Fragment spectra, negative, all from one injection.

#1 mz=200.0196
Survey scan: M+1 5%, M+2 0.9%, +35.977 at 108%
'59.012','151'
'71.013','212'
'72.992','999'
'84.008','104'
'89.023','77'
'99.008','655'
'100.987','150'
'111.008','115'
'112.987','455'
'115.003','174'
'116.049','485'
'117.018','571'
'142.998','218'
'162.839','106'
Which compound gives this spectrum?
The ion is best explained as C7H6NO6-. tR 1.4 min. Collision energy 30.
Peak assignments: 59.012: C2H3O2-; 71.013: C3H3O2-; 72.992: C2HO3-; 84.008: C3H2NO2-; 99.008: C4H3O3-; 100.987: C3HO4- loss of C4H5NO2; 111.008: C5H3O3- loss of C2H3NO3; 112.987: C4HO4- loss of C3H5NO2; 115.003: C4H3O4- loss of C3H3NO2; 117.018: C4H5O4- loss of C3HNO2; 142.998: C5H3O5- loss of C2H3NO

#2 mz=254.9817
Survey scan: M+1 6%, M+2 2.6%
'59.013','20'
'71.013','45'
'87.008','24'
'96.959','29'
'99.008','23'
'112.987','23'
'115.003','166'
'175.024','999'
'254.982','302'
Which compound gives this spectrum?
Likely formula C6H8O9S ([M-H]-, ion C6H7O9S-). Confidence 0.99. tR 1.4 min. Collision energy 30.
Peak assignments: 71.013: C3H3O2-; 115.003: C4H3O4-; 175.024: C6H7O6- loss of SO3; 254.982: precursor
Candidates for C6H8O9S [M-H]-, with the chance of each: 26% ascorbic acid 2-sulfate, O=C1OC(C(O)CO)C(O)=C1OS(=O)(=O)O; 8% Ascorbic acid 3-sulfate, O=C1OC(C(O)CO)C(OS(=O)(=O)O)=C1O; 66% not listed

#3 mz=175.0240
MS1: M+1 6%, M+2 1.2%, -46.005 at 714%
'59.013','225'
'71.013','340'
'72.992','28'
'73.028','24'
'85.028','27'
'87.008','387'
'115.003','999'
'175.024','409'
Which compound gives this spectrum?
Level 2: Ascorbic acid | C6H8O6 | [M-H]- | O=C1OC(C(O)CO)C(O)=C1O Ambiguous: OCC(O)c1oc(O)c(O)c1O fits too. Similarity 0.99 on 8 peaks. Possibly an in-source product of scan 2. tR 1.4 min. Collision energy 30.
Peak assignments: 59.013: C2H3O2-; 71.013: C3H3O2-; 72.992: C2HO3-; 73.028: C3H5O2-; 85.028: C4H5O2- loss of C2H2O4; 87.008: C3H3O3- loss of C3H4O3; 115.003: C4H3O4- loss of C2H4O2; 175.024: precursor

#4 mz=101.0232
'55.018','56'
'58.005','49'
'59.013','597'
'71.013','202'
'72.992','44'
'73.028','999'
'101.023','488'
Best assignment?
Composition C4H5O3-; not identified further. Confidence 0.91. tR 1.4 min. Collision energy 30.
Peak assignments: 55.018: C3H3O- loss of CH2O2; 59.013: C2H3O2- loss of C2H2O; 71.013: C3H3O2- loss of CH2O; 72.992: C2HO3- loss of C2H4; 73.028: C3H5O2- loss of CO; 101.023: precursor

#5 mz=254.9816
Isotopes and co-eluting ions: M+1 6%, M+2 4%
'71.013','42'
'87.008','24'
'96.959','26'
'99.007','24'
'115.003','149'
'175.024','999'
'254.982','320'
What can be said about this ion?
Likely formula C6H8O9S ([M-H]-, ion C6H7O9S-). Confidence 0.99. tR 1.4 min. Collision energy 30.
Peak assignments: 71.013: C3H3O2-; 115.003: C4H3O4-; 175.024: C6H7O6- loss of SO3; 254.982: precursor
Candidates for C6H8O9S [M-H]-, with the chance of each: 26% ascorbic acid 2-sulfate, O=C1OC(C(O)CO)C(O)=C1OS(=O)(=O)O; 8% Ascorbic acid 3-sulfate, O=C1OC(C(O)CO)C(OS(=O)(=O)O)=C1O; 66% not listed

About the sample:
Species: Arabidopsis thaliana
Acquired on: Thermo Q Exactive HF hybrid Orbitrap
Sample: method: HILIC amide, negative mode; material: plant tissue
Title: Arabidopsis Nit1 knockout metabolomics
